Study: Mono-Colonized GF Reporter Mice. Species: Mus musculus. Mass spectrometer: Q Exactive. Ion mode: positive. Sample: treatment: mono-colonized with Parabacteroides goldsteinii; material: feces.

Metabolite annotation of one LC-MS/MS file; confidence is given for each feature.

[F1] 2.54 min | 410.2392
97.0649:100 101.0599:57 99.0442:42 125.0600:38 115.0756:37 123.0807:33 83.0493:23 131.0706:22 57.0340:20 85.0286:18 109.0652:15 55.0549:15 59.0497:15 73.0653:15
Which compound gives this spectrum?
C18H36NO9+; most likely C18H32O9 as [M+NH4]+. No structure assigned. Confidence 0.91.
Peaks: 131.0706 C6H11O3+; 125.0600 C7H9O2+; 115.0756 C6H11O2+; 109.0652 C7H9O+; 101.0599 C5H9O2+; 99.0442 C5H7O2+; 97.0649 C6H9O+; 85.0286 C4H5O2+; 83.0493 C5H7O+; 73.0653 C4H9O+; 59.0497 C3H7O+; 57.0340 C3H5O+; 55.0549 C4H7+

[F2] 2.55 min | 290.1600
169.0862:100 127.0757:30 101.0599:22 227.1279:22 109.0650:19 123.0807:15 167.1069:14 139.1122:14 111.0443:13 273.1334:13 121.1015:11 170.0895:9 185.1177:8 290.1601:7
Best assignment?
Ion formula C13H24NO6+; adduct and structure open. Confidence 0.99.
Peaks: 290.1601 precursor; 273.1334 C13H21O6+ (loss of NH3); 227.1279 C12H19O4+ (loss of CH5NO2); 185.1177 C10H17O3+; 169.0862 C9H13O3+; 167.1069 C10H15O2+; 139.1122 C9H15O+; 127.0757 C7H11O2+; 111.0443 C6H7O2+; 109.0650 C7H9O+; 101.0599 C5H9O2+

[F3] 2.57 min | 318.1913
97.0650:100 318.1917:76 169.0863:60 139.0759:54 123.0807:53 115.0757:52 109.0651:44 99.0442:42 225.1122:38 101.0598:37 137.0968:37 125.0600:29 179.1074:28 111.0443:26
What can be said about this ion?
Ion formula C15H28NO6+; adduct and structure open. Confidence 0.94.
Peaks: 318.1917 precursor; 225.1122 C12H17O4+ (loss of C3H11NO2); 169.0863 C9H13O3+; 139.0759 C8H11O2+; 137.0968 C9H13O+; 125.0600 C7H9O2+; 115.0757 C6H11O2+; 111.0443 C6H7O2+; 109.0651 C7H9O+; 101.0598 C5H9O2+; 99.0442 C5H7O2+; 97.0650 C6H9O+

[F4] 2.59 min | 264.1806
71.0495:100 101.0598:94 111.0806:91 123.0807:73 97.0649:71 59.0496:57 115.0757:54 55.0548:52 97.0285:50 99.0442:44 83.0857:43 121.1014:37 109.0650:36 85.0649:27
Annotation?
C12H26NO5+; most likely C12H22O5 as [M+NH4]+. No structure assigned. Confidence 0.96.
Peaks: 115.0757 C6H11O2+; 111.0806 C7H11O+; 109.0650 C7H9O+; 101.0598 C5H9O2+; 99.0442 C5H7O2+; 97.0649 C6H9O+; 97.0285 C5H5O2+; 85.0649 C5H9O+; 83.0857 C6H11+; 71.0495 C4H7O+; 59.0496 C3H7O+; 55.0548 C4H7+

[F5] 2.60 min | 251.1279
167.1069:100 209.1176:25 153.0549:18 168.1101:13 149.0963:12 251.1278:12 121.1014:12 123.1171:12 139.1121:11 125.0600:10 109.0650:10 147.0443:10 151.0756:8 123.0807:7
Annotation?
Ion formula C14H19O4+; adduct and structure open. Confidence 1.00.
Peaks: 251.1278 precursor; 209.1176 C12H17O3+ (loss of C2H2O); 167.1069 C10H15O2+ (loss of C4H4O2); 153.0549 C8H9O3+ (loss of C6H10O); 151.0756 C9H11O2+; 149.0963 C10H13O+; 147.0443 C9H7O2+; 139.1121 C9H15O+; 125.0600 C7H9O2+; 123.1171 C9H15+; 109.0650 C7H9O+

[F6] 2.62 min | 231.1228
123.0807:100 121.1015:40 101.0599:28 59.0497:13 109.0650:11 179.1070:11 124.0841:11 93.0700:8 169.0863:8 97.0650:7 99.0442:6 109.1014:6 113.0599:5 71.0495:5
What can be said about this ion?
Ion formula probably C11H19O5+. Confidence 0.62.
Peaks: 169.0863 C9H13O3+ (loss of C2H6O2); 113.0599 C6H9O2+; 109.1014 C8H13+; 109.0650 C7H9O+; 101.0599 C5H9O2+; 99.0442 C5H7O2+; 97.0650 C6H9O+; 93.0700 C7H9+; 71.0495 C4H7O+; 59.0497 C3H7O+

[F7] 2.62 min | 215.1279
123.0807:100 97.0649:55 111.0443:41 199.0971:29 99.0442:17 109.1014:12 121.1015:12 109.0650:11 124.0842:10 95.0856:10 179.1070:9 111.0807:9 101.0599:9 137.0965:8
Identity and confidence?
C11H19O4+; most likely C11H18O4 as [M+H]+. No structure assigned. Confidence 0.95.
Peaks: 199.0971 C10H15O4+ (loss of CH4); 179.1070 C11H15O2+ (loss of 2 H2O); 137.0965 C9H13O+ (loss of C2H6O3); 111.0807 C7H11O+; 111.0443 C6H7O2+; 109.1014 C8H13+; 109.0650 C7H9O+; 101.0599 C5H9O2+; 99.0442 C5H7O2+; 97.0649 C6H9O+; 95.0856 C7H11+

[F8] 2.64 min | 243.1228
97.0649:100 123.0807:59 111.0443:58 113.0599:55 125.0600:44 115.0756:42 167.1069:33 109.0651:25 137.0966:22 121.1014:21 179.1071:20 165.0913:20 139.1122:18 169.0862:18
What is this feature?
C12H19O5+; most likely C12H18O5 as [M+H]+. No structure assigned. Confidence 0.85.
Peaks: 179.1071 C11H15O2+ (loss of CH2O2 + H2O); 169.0862 C9H13O3+ (loss of C3H6O2); 167.1069 C10H15O2+ (loss of C2H4O3); 165.0913 C10H13O2+ (loss of C2H6O3); 139.1122 C9H15O+; 137.0966 C9H13O+; 125.0600 C7H9O2+; 115.0756 C6H11O2+; 113.0599 C6H9O2+; 111.0443 C6H7O2+; 109.0651 C7H9O+; 97.0649 C6H9O+

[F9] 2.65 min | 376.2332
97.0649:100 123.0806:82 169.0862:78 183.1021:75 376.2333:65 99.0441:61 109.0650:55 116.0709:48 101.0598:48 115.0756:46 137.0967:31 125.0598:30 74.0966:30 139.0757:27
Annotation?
Ion formula probably C18H34NO7+. Confidence 0.61.
Peaks: 376.2333 precursor; 183.1021 C10H15O3+; 169.0862 C9H13O3+; 139.0757 C8H11O2+; 137.0967 C9H13O+; 125.0598 C7H9O2+; 116.0709 C5H10NO2+; 115.0756 C6H11O2+; 109.0650 C7H9O+; 101.0598 C5H9O2+; 99.0441 C5H7O2+; 97.0649 C6H9O+; 74.0966 C4H12N+

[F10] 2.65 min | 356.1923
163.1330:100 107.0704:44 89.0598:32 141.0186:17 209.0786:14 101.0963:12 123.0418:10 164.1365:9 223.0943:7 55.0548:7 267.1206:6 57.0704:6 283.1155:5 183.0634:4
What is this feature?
C14H30NO9+; most likely C14H26O9 as [M+NH4]+. No structure assigned. Class: Organooxygen compounds. Confidence 0.96.
Chance of each structure for C14H26O9 [M+NH4]+: CCCCOCCOCCOC1OC(C(=O)O)C(O)C(O)C1O (in silico) 22%; other 78%
Peaks: 163.1330 C8H19O3+; 141.0186 C6H5O4+; 107.0704 C4H11O3+; 101.0963 C6H13O+; 89.0598 C4H9O2+; 57.0704 C4H9+; 55.0548 C4H7+

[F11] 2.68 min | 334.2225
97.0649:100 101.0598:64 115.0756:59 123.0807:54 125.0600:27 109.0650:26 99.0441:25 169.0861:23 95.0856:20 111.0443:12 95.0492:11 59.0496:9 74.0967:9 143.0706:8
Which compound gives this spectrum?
Ion formula C16H32NO6+; adduct and structure open. Confidence 0.98.
Peaks: 169.0861 C9H13O3+; 143.0706 C7H11O3+; 125.0600 C7H9O2+; 115.0756 C6H11O2+; 111.0443 C6H7O2+; 109.0650 C7H9O+; 101.0598 C5H9O2+; 99.0441 C5H7O2+; 97.0649 C6H9O+; 95.0856 C7H11+; 95.0492 C6H7O+; 59.0496 C3H7O+

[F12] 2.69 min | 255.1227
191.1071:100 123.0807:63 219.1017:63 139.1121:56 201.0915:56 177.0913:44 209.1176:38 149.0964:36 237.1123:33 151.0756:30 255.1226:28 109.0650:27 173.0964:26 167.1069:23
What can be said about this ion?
Ion formula C13H19O5+; adduct and structure open. Confidence 1.00.
Peaks: 255.1226 precursor; 237.1123 C13H17O4+ (loss of H2O); 219.1017 C13H15O3+ (loss of 2 H2O); 209.1176 C12H17O3+ (loss of CH2O2); 201.0915 C13H13O2+ (loss of 3 H2O); 191.1071 C12H15O2+ (loss of CH2O2 + H2O); 177.0913 C11H13O2+ (loss of C2H6O3); 173.0964 C12H13O+ (loss of CH6O4); 167.1069 C10H15O2+ (loss of C3H4O3); 151.0756 C9H11O2+; 149.0964 C10H13O+; 139.1121 C9H15O+; 109.0650 C7H9O+

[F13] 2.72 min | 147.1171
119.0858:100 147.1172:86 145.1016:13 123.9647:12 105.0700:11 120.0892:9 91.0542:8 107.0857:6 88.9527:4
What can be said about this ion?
Ion formula C11H15+; adduct and structure open. Confidence 0.99.
Peaks: 147.1172 precursor; 119.0858 C9H11+ (loss of C2H4); 107.0857 C8H11+ (loss of C3H4); 105.0700 C8H9+ (loss of C3H6); 91.0542 C7H7+ (loss of C4H8)

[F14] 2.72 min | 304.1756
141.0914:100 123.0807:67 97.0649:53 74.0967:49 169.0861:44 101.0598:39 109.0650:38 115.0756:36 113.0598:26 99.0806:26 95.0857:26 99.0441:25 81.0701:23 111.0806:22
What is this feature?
Ion formula C14H26NO6+; adduct and structure open. Confidence 0.97.
Peaks: 169.0861 C9H13O3+; 141.0914 C8H13O2+; 115.0756 C6H11O2+; 113.0598 C6H9O2+; 111.0806 C7H11O+; 109.0650 C7H9O+; 101.0598 C5H9O2+; 99.0806 C6H11O+; 99.0441 C5H7O2+; 97.0649 C6H9O+; 95.0857 C7H11+; 81.0701 C6H9+

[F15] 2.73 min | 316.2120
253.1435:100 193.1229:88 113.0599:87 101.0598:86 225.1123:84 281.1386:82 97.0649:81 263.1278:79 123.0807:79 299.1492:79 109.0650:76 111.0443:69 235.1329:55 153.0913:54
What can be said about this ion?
Ion formula C16H30NO5+; adduct and structure open. This ion alone may not settle the call. Confidence 0.95.
Peaks: 253.1435 C14H21O4+ (loss of C2H9NO); 235.1329 C14H19O3+ (loss of C2H11NO2); 153.0913 C9H13O2+; 113.0599 C6H9O2+; 111.0443 C6H7O2+; 109.0650 C7H9O+; 101.0598 C5H9O2+; 97.0649 C6H9O+

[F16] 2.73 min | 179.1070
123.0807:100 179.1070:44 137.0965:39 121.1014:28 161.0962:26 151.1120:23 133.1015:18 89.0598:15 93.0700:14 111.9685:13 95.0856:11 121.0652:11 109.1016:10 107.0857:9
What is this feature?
Ion formula C11H15O2+; adduct and structure open. Confidence 1.00.
Peaks: 179.1070 precursor; 161.0962 C11H13O+ (loss of H2O); 151.1120 C10H15O+ (loss of CO); 137.0965 C9H13O+ (loss of C2H2O); 133.1015 C10H13+ (loss of CH2O2); 121.0652 C8H9O+ (loss of C3H6O); 109.1016 C8H13+ (loss of C3H2O2); 107.0857 C8H11+ (loss of C3H4O2); 95.0856 C7H11+ (loss of C4H4O2); 93.0700 C7H9+ (loss of C4H6O2)

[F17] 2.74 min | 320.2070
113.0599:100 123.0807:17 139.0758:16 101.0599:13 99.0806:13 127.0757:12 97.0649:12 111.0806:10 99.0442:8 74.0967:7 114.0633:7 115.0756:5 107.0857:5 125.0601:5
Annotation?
C15H30NO6+; most likely C15H26O6 as [M+NH4]+. No structure assigned. Confidence 0.95.
Chance of each structure for C15H26O6 [M+NH4]+: CC1(C)OCC(C2OC(C)(C)OC2C2COC(C)(C)O2)O1 21%; other 79%
Peaks: 139.0758 C8H11O2+; 127.0757 C7H11O2+; 125.0601 C7H9O2+; 115.0756 C6H11O2+; 113.0599 C6H9O2+; 111.0806 C7H11O+; 107.0857 C8H11+; 101.0599 C5H9O2+; 99.0806 C6H11O+; 99.0442 C5H7O2+; 97.0649 C6H9O+

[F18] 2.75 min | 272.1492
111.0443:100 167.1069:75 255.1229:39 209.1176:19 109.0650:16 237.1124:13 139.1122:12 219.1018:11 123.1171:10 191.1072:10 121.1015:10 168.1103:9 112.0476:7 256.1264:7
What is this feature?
C13H22NO5+; most likely C13H18O5 as [M+NH4]+. No structure assigned. Confidence 0.99.
Peaks: 255.1229 C13H19O5+ (loss of NH3); 237.1124 C13H17O4+ (loss of H2O + NH3); 219.1018 C13H15O3+ (loss of 2 H2O + NH3); 209.1176 C12H17O3+ (loss of CH5NO2); 191.1072 C12H15O2+ (loss of CH7NO3); 167.1069 C10H15O2+; 139.1122 C9H15O+; 123.1171 C9H15+; 111.0443 C6H7O2+; 109.0650 C7H9O+

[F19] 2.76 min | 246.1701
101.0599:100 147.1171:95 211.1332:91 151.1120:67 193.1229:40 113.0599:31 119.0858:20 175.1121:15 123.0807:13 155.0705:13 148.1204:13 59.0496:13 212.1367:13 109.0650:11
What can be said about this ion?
Ion formula C12H24NO4+; adduct and structure open. Confidence 1.00.
Peaks: 211.1332 C12H19O3+ (loss of H2O + NH3); 193.1229 C12H17O2+ (loss of 2 H2O + NH3); 175.1121 C12H15O+ (loss of H9NO3); 151.1120 C10H15O+ (loss of C2H9NO3); 147.1171 C11H15+ (loss of CH9NO4); 119.0858 C9H11+; 113.0599 C6H9O2+; 109.0650 C7H9O+; 101.0599 C5H9O2+; 59.0496 C3H7O+

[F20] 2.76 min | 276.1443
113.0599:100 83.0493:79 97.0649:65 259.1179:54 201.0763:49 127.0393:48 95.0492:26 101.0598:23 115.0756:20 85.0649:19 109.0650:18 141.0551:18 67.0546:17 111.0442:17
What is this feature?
Ion formula C12H22NO6+; adduct and structure open. Confidence 0.99.
Peaks: 259.1179 C12H19O6+ (loss of NH3); 201.0763 C9H13O5+ (loss of C3H9NO); 141.0551 C7H9O3+; 127.0393 C6H7O3+; 115.0756 C6H11O2+; 113.0599 C6H9O2+; 111.0442 C6H7O2+; 109.0650 C7H9O+; 101.0598 C5H9O2+; 97.0649 C6H9O+; 95.0492 C6H7O+; 85.0649 C5H9O+; 83.0493 C5H7O+; 67.0546 C5H7+
